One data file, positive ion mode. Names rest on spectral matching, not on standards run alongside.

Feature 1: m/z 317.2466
81.070=6% [C6H9+]
97.064=40% [C6H9O+]
106.073=5%
109.065=14% [C7H9O+]
110.067=4%
123.114=5%
135.117=5% [C10H15+ (C11H18O2 lost)]
137.093=5%
155.087=5%
175.148=5% [C13H19+ (C8H14O2 lost)]
181.157=14% [C12H21O+ (C9H12O lost)]
203.141=6% [C14H19O+ (C7H14O lost)]
215.173=7%
241.181=17%
246.027=5%
256.258=5%
261.928=5%
281.234=10%
285.126=4%
299.249=5%
300.240=7%
317.246=100% [C21H33O2+ precursor]
Composition C21H33O2+; not identified further. (p = 1.00). Retention 5.2 min.
Possible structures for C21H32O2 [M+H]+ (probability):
20-hydroxypregn-4-en-3-one, CC(O)C1CCC2C3CCC4=CC(=O)CCC4(C)C3CCC12C, p=0.22
CCC12CCC3C(CCC4=CC(=O)CCC43C)C1CCC2(C)O, p=0.07
COC1(C)CCC2C3CCC4=CC(=O)CCC4(C)C3CCC21C, p=0.07
CC1(C)CC2C3CCC4=CC(=O)CCC4(C)C3CCC2(C)C1O, p=0.07
CC1CC2C3CCC4=CC(=O)CCC4(C)C3CCC2(C)C1(C)O, p=0.06
not listed, p=0.51

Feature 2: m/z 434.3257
76.039=13% [C2H6NO2+]
107.082=5%
133.100=10%
135.112=5%
147.115=8%
149.130=8%
161.132=10%
175.145=4%
189.161=6%
215.179=5%
229.191=6%
252.161=4%
323.273=12% [C24H35+ (C2H9NO4 lost)]
339.266=5%
341.284=30%
342.283=7%
405.153=7%
414.316=5%
415.305=5%
416.315=100% [C26H42NO3+ (H2O lost)]
417.316=25%
423.172=6%
C26H43NO4, [M+H]+: Glycolithocholic acid or an isomer (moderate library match). CC(CCC(=O)NCC(=O)O)C1CCC2C3CCC4CC(O)CCC4(C)C3CCC12C. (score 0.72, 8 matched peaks). Retention 5.3 min.

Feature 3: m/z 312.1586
85.107=9%
97.991=8%
112.076=33%
115.052=25%
141.072=14%
142.071=11%
143.974=8%
157.025=8%
164.097=10%
169.063=46% [C12H9O+ (C7H13NO2 lost)]
170.070=10%
170.998=8%
185.067=10%
197.056=11%
199.075=25% [C13H11O2+ (C6H11NO lost)]
227.069=99% [C14H11O3+ (C5H11N lost)]
228.073=14%
267.167=16%
282.279=9%
303.024=10%
308.185=7%
312.159=100% [C19H22NO3+ precursor]
Composition C19H22NO3+; not identified further. Likely class: Benzodioxoles. (p = 1.00). Retention 5.4 min.

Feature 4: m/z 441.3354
133.099=6%
161.131=6% [C12H17+]
163.145=7%
173.133=5% [C13H17+]
187.146=6% [C14H19+]
191.141=5% [C13H19O+]
201.163=7% [C15H21+]
203.179=7% [C15H23+]
205.162=5%
215.179=8% [C16H23+]
219.172=10% [C15H23O+]
268.261=9%
299.257=100% [C18H35O3+ (C11H10 lost)]
300.260=21%
379.224=5%
405.315=14% [C29H41O+ (2 H2O lost)]
406.319=9%
422.265=15%
423.270=7%
423.326=56%
424.327=16%
441.335=78% [C29H45O3+ precursor]
Composition C29H45O3+; not identified further. (p = 0.94). Retention 5.4 min.

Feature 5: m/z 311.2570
81.070=43% [C6H9+]
83.085=23% [C6H11+]
95.084=100% [C7H11+]
97.100=19% [C7H13+]
107.086=10% [C8H11+]
109.101=25% [C8H13+]
110.099=7%
120.087=8%
121.098=12%
123.113=20%
135.117=25% [C10H15+ (C9H20O3 lost)]
137.134=14%
149.134=9%
151.148=10% [C11H19+ (C8H16O3 lost)]
165.164=9%
179.178=9% [C13H23+ (C6H12O3 lost)]
191.176=7%
233.219=21%
234.230=10%
251.235=16% [C17H31O+ (C2H4O2 lost)]
292.259=8%
311.258=17% [C19H35O3+ precursor]
Composition C19H35O3+; not identified further. (p = 1.00). Retention 6.4 min.

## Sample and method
Source: Homo sapiens
Instrument: maXis impact HD
Preparation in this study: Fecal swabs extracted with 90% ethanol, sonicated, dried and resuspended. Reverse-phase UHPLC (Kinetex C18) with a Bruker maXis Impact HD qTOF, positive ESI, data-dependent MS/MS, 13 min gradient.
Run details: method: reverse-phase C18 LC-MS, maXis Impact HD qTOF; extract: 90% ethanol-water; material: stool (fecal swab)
Data set: American Gut Phase 1 - Metabolomics
Keywords: human, stool, fecal, metabolome
